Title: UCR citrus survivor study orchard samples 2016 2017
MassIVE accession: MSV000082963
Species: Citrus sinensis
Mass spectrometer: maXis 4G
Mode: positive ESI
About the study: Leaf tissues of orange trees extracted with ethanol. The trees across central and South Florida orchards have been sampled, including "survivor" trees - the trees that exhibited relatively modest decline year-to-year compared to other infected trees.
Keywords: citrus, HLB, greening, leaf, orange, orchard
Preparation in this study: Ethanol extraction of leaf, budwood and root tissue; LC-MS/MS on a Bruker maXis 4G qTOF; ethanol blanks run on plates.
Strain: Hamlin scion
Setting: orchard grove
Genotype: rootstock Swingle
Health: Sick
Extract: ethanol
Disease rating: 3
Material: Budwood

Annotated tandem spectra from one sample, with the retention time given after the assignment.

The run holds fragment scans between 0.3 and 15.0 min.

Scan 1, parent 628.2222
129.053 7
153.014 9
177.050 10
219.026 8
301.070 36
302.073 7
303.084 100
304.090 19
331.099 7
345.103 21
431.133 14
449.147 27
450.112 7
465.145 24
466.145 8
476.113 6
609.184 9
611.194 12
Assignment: The ion is C28H38NO15+. Elutes at 2.9 min.
Peak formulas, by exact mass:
611.194 C28H35O15+ loss of NH3
431.133 C22H23O9+
345.103 C11H21O12+
303.084 C16H15O6+
301.070 C16H13O6+
129.053 C6H9O3+

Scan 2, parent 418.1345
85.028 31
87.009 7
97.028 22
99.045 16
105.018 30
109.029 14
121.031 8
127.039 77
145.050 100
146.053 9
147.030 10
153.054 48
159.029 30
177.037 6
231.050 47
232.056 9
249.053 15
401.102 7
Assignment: Likely formula C17H20O11 ([M+NH4]+, ion C17H24NO11+). Elutes at 2.5 min.
Peak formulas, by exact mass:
231.050 C9H11O7+
159.029 C6H7O5+
153.054 C8H9O3+
147.030 C5H7O5+
145.050 C6H9O4+
127.039 C6H7O3+
109.029 C6H5O2+
105.018 C3H5O4+
99.045 C5H7O2+
97.028 C5H5O2+
85.028 C4H5O2+
Chance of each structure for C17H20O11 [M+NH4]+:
COC(=O)c1ccccc1OC1OC(COC(=O)CC(=O)O)C(O)C(O)C1O (in silico), p=11%
something else, p=89%

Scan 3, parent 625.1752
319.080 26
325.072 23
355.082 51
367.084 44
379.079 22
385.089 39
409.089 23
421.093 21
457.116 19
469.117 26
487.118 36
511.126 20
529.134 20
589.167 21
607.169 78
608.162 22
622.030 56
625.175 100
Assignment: The ion is C28H33O16+. Elutes at 2.0 min.
Peak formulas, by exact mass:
625.175 C28H33O16+ (precursor)
607.169 C28H31O15+ loss of H2O
529.134 C26H25O12+ loss of C2H8O4
469.117 C17H25O15+
421.093 C16H21O13+
385.089 C20H17O8+
355.082 C19H15O7+
325.072 C18H13O6+
319.080 C16H15O7+

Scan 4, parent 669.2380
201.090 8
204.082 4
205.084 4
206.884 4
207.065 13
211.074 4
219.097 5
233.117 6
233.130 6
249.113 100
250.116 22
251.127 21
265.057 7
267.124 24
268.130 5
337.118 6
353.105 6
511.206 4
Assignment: Likely formula C31H40O16 ([M+H]+, ion C31H41O16+). Elutes at 2.5 min.
Peak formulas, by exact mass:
267.124 C14H19O5+
265.057 C9H13O9+
251.127 C14H19O4+
249.113 C14H17O4+
233.117 C14H17O3+
211.074 C14H11O2+
207.065 C11H11O4+
201.090 C13H13O2+
Chance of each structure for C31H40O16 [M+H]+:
COc1cc(C2c3c(cc(OC)c(O)c3OC)CC(CO)C2COC2OC(COC(=O)CC(=O)O)C(O)C(O)C2O)cc(OC)c1O (in silico), p=16%
COc1cc(C2c3c(cc(OC)c(O)c3OC)CC(COC3OC(COC(=O)CC(=O)O)C(O)C(O)C3O)C2CO)cc(OC)c1O (in silico), p=4%
something else, p=80%

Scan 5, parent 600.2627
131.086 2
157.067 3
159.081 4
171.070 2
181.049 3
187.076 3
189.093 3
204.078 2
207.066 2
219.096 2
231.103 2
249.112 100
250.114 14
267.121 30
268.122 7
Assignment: [M+NH4]+ of C28H38O13. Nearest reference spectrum Lyoniresinol 9'-glucoside, COc1cc(C2c3c(cc(OC)c(O)c3OC)CC(CO)C2COC2OC(CO)C(O)C(O)C2O)cc(OC)c1O; the fit is partial, so an isomer is as likely. Could also be COc1cc(C2c3cc(OC)c(OC4OC(CO)C(O)C(O)C4O)c(OC)c3CC(CO)C2CO)cc(OC)c1O. Elutes at 2.6 min.
Peak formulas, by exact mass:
267.121 C14H19O5+
249.112 C14H17O4+
231.103 C14H15O3+
187.076 C12H11O2+
159.081 C11H11O+
131.086 C10H11+

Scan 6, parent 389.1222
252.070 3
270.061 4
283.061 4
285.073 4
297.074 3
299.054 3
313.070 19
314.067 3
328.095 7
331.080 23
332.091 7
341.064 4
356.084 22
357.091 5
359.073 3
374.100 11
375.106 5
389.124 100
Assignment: [M+H]+ of C20H20O8: Artemetin, COc1ccc(-c2oc3cc(OC)c(OC)c(O)c3c(=O)c2OC)cc1OC, or an isomer much like it. Elutes at 5.3 min.
Peak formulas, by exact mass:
389.124 C20H21O8+ (precursor)
359.073 C18H15O8+ loss of C2H6
341.064 C18H13O7+ loss of C2H8O
331.080 C17H15O7+ loss of C3H6O
313.070 C17H13O6+ loss of C3H8O2
299.054 C16H11O6+ loss of C4H10O2
297.074 C17H13O5+ loss of C3H8O3
285.073 C16H13O5+
283.061 C16H11O5+
Chance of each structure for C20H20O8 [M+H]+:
Artemetin, COc1ccc(-c2oc3cc(OC)c(OC)c(O)c3c(=O)c2OC)cc1OC, p=20%
something else, p=80%

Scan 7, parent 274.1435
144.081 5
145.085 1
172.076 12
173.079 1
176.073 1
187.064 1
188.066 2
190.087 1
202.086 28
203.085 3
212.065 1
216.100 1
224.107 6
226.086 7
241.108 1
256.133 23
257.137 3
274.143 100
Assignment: Likely formula C16H19NO3 ([M+H]+, ion C16H20NO3+). Elutes at 2.0 min.
Peak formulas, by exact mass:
274.143 C16H20NO3+ (precursor)
256.133 C16H18NO2+ loss of H2O
226.086 C14H12NO2+ loss of C2H8O
224.107 C15H14NO+ loss of CH6O2
216.100 C13H14NO2+ loss of C3H6O
203.085 C16H11+ loss of H9NO3
202.086 C12H12NO2+ loss of C4H8O
190.087 C11H12NO2+ loss of C5H8O
172.076 C11H10NO+
144.081 C10H10N+
Chance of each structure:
COc1c(CC2OC2(C)C)c(=O)n(C)c2ccccc12 as [M+H]+, p=14%
Edulinine, COc1c(CC(O)C(C)(C)O)c(=O)n(C)c2ccccc12 as [M+H-H2O]+, p=11%
Orijanone, COc1c(CC(=O)C(C)C)c(=O)n(C)c2ccccc12 as [M+H]+, p=11%
COc1c2c(nc3c(C)cccc13)OC(C(C)(C)O)C2 as [M+H]+ (in silico), p=6%
something else, p=58%

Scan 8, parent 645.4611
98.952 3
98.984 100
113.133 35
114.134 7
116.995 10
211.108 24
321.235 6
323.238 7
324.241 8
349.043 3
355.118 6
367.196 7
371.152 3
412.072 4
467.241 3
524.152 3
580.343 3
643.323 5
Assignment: The ion is C32H71O8P2+. Elutes at 7.8 min.
Peak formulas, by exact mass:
323.238 C23H31O+
211.108 C8H20O4P+
113.133 C8H17+
98.984 H4O4P+
Chance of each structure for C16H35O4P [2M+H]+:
Bis(2-ethylhexyl) phosphate, CCCCC(CC)COP(=O)(O)OCC(CC)CCCC, p=25%
bis(6-methylheptyl) hydrogen phosphate, CC(C)CCCCCOP(=O)(O)OCCCCCC(C)C, p=4%
something else, p=71%

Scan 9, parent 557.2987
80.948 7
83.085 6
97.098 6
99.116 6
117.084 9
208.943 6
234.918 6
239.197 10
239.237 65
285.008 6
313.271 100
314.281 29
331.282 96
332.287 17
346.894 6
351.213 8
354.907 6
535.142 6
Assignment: Likely formula C25H48O11S ([M+H]+, ion C25H49O11S+). Elutes at 7.3 min.
Peak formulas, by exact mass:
331.282 C19H39O4+
313.271 C19H37O3+
239.237 C16H31O+
99.116 C7H15+
83.085 C6H11+

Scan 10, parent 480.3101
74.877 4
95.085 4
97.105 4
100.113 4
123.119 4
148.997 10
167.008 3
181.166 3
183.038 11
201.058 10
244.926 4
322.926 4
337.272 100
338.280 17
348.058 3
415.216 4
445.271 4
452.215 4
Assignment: The ion is C23H47NO7P+. Elutes at 8.1 min.
Peak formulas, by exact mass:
338.280 C17H41NO3P+
337.272 C21H37O3+
95.085 C7H11+
Chance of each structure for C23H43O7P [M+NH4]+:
CCCCCC=CCC=CCCCCCCCC(=O)OCC(O)COP(=O)(O)OCC, p=44%
something else, p=56%

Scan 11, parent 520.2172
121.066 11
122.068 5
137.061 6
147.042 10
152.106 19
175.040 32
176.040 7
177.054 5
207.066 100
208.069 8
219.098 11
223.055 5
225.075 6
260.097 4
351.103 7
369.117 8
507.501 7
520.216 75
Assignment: Likely formula C26H33NO10 ([M+H]+, ion C26H34NO10+). Elutes at 2.3 min.
Peak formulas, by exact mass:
520.216 C26H34NO10+ (precursor)
369.117 C17H21O9+
260.097 C7H18NO9+
225.075 C11H13O5+
207.066 C11H11O4+
177.054 C10H9O3+
175.040 C10H7O3+
152.106 C9H14NO+
121.066 C8H9O+
Chance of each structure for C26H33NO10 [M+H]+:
CNCCc1ccc(OC2OC(COC(=O)C=Cc3cc(OC)c(O)c(OC)c3)C(O)C(O)C2O)cc1 (in silico), p=21%
something else, p=79%

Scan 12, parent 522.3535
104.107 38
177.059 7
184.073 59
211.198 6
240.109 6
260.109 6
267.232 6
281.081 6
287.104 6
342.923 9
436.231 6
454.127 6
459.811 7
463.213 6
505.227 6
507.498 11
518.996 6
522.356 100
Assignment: Fragments are those of a lysophosphatidylcholine. Mass fits LPC 18:1, C26H52NO7P, as [M+H]+. Double-bond position and branching are not determined. Elutes at 7.5 min.
Peak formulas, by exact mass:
522.356 C26H53NO7P+ (precursor)
267.232 C17H31O2+
184.073 C5H15NO4P+
104.107 C5H14NO+

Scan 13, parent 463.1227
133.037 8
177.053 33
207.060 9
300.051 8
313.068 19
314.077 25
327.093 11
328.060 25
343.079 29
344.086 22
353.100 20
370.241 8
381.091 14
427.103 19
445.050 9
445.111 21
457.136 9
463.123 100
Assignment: The ion is C22H23O11+. Elutes at 2.6 min.
Peak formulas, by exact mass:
463.123 C22H23O11+ (precursor)
445.111 C22H21O10+ loss of H2O
427.103 C22H19O9+ loss of 2 H2O
353.100 C20H17O6+
343.079 C18H15O7+
313.068 C17H13O6+
177.053 C10H9O3+

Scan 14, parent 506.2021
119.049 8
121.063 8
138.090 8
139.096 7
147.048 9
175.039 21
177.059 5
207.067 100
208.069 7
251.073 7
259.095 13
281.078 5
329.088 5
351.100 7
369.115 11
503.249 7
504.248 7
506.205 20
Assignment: The ion is C25H32NO10+. Elutes at 2.3 min.
Peak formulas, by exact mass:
506.205 C25H32NO10+ (precursor)
369.115 C17H21O9+
329.088 C14H17O9+
281.078 C17H13O4+
259.095 C15H15O4+
207.067 C11H11O4+
175.039 C10H7O3+
138.090 C8H12NO+
121.063 C8H9O+
119.049 C8H7O+

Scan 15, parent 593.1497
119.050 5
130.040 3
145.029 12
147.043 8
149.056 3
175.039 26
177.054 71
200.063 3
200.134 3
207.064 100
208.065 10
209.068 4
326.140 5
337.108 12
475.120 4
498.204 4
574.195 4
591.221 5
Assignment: Likely formula C27H28O15 ([M+H]+, ion C27H29O15+). Elutes at 2.4 min.
Peak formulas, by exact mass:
337.108 C20H17O5+
207.064 C11H11O4+
177.054 C10H9O3+
175.039 C10H7O3+
147.043 C9H7O2+
145.029 C9H5O2+
119.050 C8H7O+

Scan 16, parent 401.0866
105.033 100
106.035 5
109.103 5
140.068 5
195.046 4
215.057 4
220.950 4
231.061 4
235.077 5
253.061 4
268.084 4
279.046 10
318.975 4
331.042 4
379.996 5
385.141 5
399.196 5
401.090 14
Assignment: The ion is C20H17O9+. Another ion of the same compound would help confirm this. Elutes at 3.2 min.
Peak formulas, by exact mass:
401.090 C20H17O9+ (precursor)
331.042 C16H11O8+ loss of C4H6O
235.077 C16H11O2+
105.033 C7H5O+

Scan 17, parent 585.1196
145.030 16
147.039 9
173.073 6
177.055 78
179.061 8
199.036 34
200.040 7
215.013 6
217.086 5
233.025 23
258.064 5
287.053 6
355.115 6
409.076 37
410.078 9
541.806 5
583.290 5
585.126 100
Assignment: Likely formula C26H26O14 ([M+Na]+, ion C26H26NaO14+). Elutes at 2.5 min.
Peak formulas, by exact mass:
585.126 C26H26NaO14+ (precursor)
217.086 C13H13O3+
199.036 C10H8NaO3+
177.055 C10H9O3+
Chance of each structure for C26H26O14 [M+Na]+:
COc1cc(C=CC(=O)OC(C(=O)O)C(O)C(OC(=O)C=Cc2ccc(O)c(OC)c2)C(O)C(=O)O)ccc1O, p=24%
COc1cc(C=CC(=O)OC(C(=O)O)C(O)C(O)C(OC(=O)C=Cc2ccc(O)c(OC)c2)C(=O)O)ccc1O (in silico), p=14%
something else, p=62%

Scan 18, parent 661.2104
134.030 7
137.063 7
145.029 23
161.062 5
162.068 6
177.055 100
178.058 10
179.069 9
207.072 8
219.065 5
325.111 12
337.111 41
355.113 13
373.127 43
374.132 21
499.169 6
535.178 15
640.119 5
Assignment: The ion is C32H37O15+. Elutes at 2.6 min.
Peak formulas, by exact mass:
535.178 C26H31O12+
373.127 C20H21O7+
355.113 C27H15O+
337.111 C13H21O10+
325.111 C12H21O10+
219.065 C12H11O4+
179.069 C10H11O3+
177.055 C10H9O3+
145.029 C9H5O2+

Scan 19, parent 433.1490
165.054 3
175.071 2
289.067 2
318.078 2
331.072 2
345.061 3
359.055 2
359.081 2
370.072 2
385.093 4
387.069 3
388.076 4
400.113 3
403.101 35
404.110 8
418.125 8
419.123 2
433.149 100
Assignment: Likely formula C22H24O9 ([M+H]+, ion C22H25O9+). Elutes at 5.5 min.
Peak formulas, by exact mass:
433.149 C22H25O9+ (precursor)
403.101 C20H19O9+ loss of C2H6
385.093 C20H17O8+ loss of C2H8O
345.061 C17H13O8+ loss of C5H12O
165.054 C9H9O3+

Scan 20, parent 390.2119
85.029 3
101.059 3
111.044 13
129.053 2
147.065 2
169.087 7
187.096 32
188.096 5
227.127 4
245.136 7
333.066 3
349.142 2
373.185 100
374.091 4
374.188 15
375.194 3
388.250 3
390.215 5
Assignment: Likely formula C18H28O8 ([M+NH4]+, ion C18H32NO8+). Elutes at 5.2 min.
Peak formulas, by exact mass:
390.215 C18H32NO8+ (precursor)
373.185 C18H29O8+ loss of NH3
245.136 C12H21O5+
227.127 C12H19O4+
187.096 C9H15O4+
169.087 C9H13O3+
111.044 C6H7O2+
Chance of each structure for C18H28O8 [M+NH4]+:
O=C1CCCCC(=O)OCCCOC(=O)CCCCC(=O)OCCCO1 (in silico), p=9%
CC1COC(=O)CCCCC(=O)OC(C)COC(=O)CCCCC(=O)O1 (in silico), p=5%
CC1COC(=O)CCCCC(=O)OCC(C)OC(=O)CCCCC(=O)O1 (in silico), p=3%
something else, p=83%

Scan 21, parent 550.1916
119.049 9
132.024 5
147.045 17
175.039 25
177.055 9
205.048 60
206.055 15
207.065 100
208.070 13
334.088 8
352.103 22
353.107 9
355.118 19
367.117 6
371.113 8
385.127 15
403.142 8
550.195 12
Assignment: Likely formula C26H31NO12 ([M+H]+, ion C26H32NO12+). Elutes at 2.7 min.
Peak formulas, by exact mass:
550.195 C26H32NO12+ (precursor)
385.127 C21H21O7+
371.113 C20H19O7+
367.117 C21H19O6+
355.118 C20H19O6+
352.103 C16H18NO8+
207.065 C11H11O4+
205.048 C11H9O4+
177.055 C10H9O3+
175.039 C10H7O3+
147.045 C9H7O2+
119.049 C8H7O+
Chance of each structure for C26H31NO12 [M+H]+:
COc1cc(C(O)C(CO)Oc2c(OC)cc(C=CC(=O)NC(CCC(=O)O)C(=O)O)cc2OC)ccc1O (in silico), p=15%
something else, p=85%

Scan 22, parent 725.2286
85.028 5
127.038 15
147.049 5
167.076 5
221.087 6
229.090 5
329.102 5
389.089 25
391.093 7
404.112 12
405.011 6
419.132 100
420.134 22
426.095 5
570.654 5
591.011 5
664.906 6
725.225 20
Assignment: The ion is C33H41O18+. Elutes at 4.1 min.
Peak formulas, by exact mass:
725.225 C33H41O18+ (precursor)
419.132 C21H23O9+
329.102 C18H17O6+
229.090 C7H17O8+
127.038 C6H7O3+
85.028 C4H5O2+

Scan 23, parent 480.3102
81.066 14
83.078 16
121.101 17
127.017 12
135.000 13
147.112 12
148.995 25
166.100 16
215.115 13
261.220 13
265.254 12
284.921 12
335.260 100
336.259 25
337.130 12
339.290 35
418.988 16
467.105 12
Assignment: LPE 18:1, C23H46NO7P, [M+H]+; lysophosphatidylethanolamine by its class-specific fragments. Elutes at 7.4 min.
Peak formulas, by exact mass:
339.290 C21H39O3+
335.260 C21H35O3+
265.254 C18H33O+
261.220 C18H29O+
121.101 C9H13+

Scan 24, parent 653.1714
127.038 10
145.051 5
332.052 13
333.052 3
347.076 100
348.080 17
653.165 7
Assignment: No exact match. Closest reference: Spinacetin 3-gentiobioside, COc1cc(-c2oc3cc(O)c(OC)c(O)c3c(=O)c2OC2OC(COC3OC(CO)C(O)C(O)C3O)C(O)C(O)C2O)ccc1O ([M+H]+ 671.1818), shifted by -18.0106 (-H2O). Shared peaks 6, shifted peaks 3. That gives C29H33O17+. Reads as water lost: an anhydro form, or an in-source dehydration ion of the same compound. The formula is firmer than the structure. Elutes at 3.0 min.
Peak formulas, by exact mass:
653.165 C29H33O17+ (precursor)
347.076 C17H15O8+
127.038 C6H7O3+
